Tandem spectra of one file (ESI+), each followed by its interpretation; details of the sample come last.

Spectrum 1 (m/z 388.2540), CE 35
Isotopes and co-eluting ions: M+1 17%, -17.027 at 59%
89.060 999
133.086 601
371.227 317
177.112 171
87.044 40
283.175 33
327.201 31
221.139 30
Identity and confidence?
C16H34O9, seen as [M+NH4]+; assigned to Octaethylene glycol, OCCOCCOCCOCCOCCOCCOCCOCCO. Class: Organooxygen compounds. (p = 0.92). RT = 387 s.
Chance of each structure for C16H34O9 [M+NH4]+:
Octaethylene glycol, OCCOCCOCCOCCOCCOCCOCCOCCO: 0.92
none of these: 0.08

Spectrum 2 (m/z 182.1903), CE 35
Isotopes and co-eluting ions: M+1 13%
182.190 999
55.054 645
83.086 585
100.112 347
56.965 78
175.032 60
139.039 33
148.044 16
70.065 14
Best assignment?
The ion is C12H24N+. (p = 1.00). RT = 400 s

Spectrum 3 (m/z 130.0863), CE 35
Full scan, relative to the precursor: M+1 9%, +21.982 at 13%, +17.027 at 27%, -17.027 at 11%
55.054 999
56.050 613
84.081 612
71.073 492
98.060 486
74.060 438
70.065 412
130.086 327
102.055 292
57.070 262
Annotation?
The ion is C6H12NO2+. (p = 1.00). RT = 378 s

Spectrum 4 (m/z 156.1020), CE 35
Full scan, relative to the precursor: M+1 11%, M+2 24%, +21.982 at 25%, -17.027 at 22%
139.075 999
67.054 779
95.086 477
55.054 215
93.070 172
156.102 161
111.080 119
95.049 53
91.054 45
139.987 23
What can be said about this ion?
Peaks explained: 139.075 C8H11O2+, 95.086 C7H11+, 67.054 C5H7+. The ion is C8H14NO2+. (p = 1.00). RT = 377 s

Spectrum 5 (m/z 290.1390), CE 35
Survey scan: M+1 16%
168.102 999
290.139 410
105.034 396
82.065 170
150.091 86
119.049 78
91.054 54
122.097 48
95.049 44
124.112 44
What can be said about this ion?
[M+H]+, C16H19NO4, CN1C2CCC1C(C(=O)O)C(OC(=O)c1ccccc1)C2, Benzoylecgonine [level 2]. Belongs to Benzenoids / Benzene and substituted derivatives. RT = 394 s

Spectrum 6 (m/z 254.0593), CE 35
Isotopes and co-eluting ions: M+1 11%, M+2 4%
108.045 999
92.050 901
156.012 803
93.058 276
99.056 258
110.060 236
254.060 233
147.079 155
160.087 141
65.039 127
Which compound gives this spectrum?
Likely formula C10H11N3O3S ([M+H]+, ion C10H12N3O3S+). Class: Benzene and substituted derivatives. (p = 0.99). RT = 385 s

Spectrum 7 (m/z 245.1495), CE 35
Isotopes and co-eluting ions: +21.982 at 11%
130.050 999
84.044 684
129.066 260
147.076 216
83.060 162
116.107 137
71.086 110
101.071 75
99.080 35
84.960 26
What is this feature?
Peaks explained: 130.050 C5H8NO3+, 84.044 C4H6NO+. [M+H]+ of C11H20N2O4; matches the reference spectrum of C(N)(=O)CCC(NC(=O)CCCCC)C(=O)O. RT = 396 s

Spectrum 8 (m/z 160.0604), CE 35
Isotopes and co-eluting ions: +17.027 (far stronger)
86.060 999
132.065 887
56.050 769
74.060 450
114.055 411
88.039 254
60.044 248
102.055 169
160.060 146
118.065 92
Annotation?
The ion is C6H10NO4+. Class: Carboxylic acids and derivatives. May be an in-source fragment. (p = 1.00). RT = 383 s

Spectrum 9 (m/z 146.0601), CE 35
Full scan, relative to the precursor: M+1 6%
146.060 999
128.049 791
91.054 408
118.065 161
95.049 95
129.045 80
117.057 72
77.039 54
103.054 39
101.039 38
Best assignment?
Main product ions: 128.049 C9H6N+, 118.065 C8H8N+, 91.054 C7H7+. The ion is C9H8NO+. Class: Isoquinolines and derivatives. May be an in-source fragment. (p = 1.00). RT = 377 s

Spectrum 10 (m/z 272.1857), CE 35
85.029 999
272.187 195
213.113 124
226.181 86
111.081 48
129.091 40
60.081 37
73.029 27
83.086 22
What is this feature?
Main product ions: 226.181 C13H24NO2+, 213.113 C11H17O4+, 111.081 C7H11O+, 85.029 C4H5O2+. Fragments are those of a acylcarnitine. Mass fits CAR 7:1, C14H25NO4, as [M+H]+. Double-bond position and branching are not determined. RT = 396 s

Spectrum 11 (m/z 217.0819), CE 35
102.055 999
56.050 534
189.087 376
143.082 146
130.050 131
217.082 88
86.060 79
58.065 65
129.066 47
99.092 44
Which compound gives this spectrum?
Fragment formulas: 102.055 C4H8NO2+, 56.050 C3H6N+. Likely formula C8H12N2O5 ([M+H]+, ion C8H13N2O5+). Class: Carboxylic acids and derivatives. (p = 0.80). RT = 385 s.
Chance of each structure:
2-[4-(carboxymethyl)-3-oxopiperazin-1-yl]acetic acid, O=C(O)CN1CCN(CC(=O)O)C(=O)C1 as [M+H]+: 0.29
Ethylenediaminetriacetic acid, O=C(O)CNCCN(CC(=O)O)CC(=O)O as [M+H-H2O]+: 0.18
none of these: 0.53

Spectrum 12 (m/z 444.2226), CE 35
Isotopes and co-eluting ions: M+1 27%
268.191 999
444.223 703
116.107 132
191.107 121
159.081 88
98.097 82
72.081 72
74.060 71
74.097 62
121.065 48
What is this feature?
Likely formula C21H33NO9 ([M+H]+, ion C21H34NO9+). (p = 0.96). RT = 392 s.
Chance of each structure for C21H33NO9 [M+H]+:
COCCc1ccc(OCC(CNC(C)C)OC2OC(C(=O)O)C(O)C(O)C2O)cc1 (in silico): 0.22
none of these: 0.78

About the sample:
Acquired on: Thermo Orbitrap ID-X tribrid
Run type: pooled QC
Run details: chromatography: Reversed phase; Thermo Accucore C18 (100 2.1mm, 2.6um); material: Blood (plasma)
Study: Metabolomics of COVID patients
Accession: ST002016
